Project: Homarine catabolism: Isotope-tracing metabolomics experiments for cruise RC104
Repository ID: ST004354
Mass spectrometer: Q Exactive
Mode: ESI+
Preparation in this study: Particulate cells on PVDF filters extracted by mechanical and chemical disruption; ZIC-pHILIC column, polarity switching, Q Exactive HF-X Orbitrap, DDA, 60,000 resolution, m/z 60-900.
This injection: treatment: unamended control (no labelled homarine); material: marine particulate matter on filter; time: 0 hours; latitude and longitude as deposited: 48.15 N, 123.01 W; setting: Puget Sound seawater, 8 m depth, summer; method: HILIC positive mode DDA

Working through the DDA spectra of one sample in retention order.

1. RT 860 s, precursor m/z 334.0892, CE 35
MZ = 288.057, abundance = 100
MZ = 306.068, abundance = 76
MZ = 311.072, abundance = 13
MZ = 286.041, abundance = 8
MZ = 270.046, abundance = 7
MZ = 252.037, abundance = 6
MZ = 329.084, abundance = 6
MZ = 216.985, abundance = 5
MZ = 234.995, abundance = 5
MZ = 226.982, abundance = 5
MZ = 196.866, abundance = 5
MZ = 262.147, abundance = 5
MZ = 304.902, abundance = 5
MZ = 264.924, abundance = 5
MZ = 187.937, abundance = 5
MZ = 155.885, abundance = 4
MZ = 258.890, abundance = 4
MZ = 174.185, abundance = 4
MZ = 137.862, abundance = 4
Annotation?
Unassigned.

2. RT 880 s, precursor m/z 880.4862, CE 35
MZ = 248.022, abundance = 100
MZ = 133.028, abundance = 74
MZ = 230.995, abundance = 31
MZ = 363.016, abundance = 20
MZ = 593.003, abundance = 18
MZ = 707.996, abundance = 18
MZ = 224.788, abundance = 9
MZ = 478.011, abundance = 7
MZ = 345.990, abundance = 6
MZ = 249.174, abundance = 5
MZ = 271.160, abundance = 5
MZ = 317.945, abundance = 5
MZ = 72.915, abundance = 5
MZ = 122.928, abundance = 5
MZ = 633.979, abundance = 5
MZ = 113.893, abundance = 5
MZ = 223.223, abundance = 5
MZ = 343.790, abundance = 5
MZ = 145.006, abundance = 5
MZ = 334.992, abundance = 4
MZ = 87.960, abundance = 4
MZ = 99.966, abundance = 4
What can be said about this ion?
Unassigned.

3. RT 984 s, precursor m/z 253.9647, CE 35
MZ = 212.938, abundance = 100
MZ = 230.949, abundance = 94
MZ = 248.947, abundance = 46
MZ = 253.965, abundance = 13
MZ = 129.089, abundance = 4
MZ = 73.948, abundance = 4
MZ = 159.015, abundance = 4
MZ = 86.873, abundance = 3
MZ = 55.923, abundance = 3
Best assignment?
No annotation.

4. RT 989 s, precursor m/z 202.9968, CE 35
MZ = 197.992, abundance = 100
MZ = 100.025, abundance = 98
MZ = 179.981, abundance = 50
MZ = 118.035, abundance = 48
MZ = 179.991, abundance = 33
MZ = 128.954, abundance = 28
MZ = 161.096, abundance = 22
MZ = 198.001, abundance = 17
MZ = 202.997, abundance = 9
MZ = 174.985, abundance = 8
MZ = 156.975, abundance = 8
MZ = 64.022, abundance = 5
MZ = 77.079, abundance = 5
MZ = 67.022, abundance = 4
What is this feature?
No confident match or formula.

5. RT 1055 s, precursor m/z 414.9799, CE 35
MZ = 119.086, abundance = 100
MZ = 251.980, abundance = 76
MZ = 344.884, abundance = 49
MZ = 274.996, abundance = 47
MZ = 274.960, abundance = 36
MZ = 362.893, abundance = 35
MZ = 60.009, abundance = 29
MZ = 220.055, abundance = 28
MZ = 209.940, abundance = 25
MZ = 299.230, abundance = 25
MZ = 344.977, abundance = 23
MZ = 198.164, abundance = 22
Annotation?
Unknown.

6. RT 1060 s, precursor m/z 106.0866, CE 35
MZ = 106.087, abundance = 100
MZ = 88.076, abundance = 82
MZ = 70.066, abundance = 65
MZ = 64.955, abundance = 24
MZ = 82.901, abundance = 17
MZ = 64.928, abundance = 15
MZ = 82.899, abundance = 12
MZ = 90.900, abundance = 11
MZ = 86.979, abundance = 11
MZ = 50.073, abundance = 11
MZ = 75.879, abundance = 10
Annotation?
Ion formula C4H12NO2+; adduct and structure open. This ion alone may not settle the call.

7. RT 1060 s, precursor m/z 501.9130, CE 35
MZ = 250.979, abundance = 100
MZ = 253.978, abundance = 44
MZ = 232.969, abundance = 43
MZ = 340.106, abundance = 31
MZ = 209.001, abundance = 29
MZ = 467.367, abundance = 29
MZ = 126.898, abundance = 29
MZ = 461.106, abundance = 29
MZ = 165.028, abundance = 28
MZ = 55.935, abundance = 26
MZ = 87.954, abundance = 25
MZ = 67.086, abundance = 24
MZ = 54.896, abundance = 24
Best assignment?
Unassigned.

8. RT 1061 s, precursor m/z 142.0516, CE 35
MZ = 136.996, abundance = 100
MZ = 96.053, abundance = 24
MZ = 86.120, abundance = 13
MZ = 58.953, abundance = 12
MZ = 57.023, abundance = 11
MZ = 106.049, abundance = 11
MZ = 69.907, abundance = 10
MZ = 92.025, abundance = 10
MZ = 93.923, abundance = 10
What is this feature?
Unassigned.

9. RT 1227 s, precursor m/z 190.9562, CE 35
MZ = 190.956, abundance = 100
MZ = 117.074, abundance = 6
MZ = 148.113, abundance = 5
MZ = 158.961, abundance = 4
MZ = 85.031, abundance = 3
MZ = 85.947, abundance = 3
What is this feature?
Unknown.

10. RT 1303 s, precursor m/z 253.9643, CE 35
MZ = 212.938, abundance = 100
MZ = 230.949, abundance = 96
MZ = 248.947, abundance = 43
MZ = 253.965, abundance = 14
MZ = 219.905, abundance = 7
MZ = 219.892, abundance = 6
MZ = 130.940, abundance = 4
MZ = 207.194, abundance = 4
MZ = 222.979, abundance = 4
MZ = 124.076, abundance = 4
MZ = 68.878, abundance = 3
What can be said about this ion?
Not annotated.

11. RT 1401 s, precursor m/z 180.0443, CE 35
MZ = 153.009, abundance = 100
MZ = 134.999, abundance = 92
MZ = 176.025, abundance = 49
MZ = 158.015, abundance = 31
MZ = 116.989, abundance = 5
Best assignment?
No annotation.

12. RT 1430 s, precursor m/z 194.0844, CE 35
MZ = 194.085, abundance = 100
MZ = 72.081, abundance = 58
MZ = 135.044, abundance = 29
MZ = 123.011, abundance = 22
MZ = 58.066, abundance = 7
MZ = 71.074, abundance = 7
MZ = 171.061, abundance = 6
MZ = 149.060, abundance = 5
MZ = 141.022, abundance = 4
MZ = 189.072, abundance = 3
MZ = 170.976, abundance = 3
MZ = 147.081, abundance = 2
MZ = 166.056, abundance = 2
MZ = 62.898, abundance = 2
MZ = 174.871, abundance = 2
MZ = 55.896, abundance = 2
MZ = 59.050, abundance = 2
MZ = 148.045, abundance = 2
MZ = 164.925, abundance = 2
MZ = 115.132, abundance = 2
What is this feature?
Ion formula C7H16NO3S+; adduct and structure open. This ion alone may not settle the call.

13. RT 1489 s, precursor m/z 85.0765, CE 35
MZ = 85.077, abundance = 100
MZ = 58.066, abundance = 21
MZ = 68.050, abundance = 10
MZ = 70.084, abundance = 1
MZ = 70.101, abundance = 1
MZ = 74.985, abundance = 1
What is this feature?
Fragment formulas: 68.050 C4H6N+, 58.066 C3H8N+. Ion formula C4H9N2+; adduct and structure open.
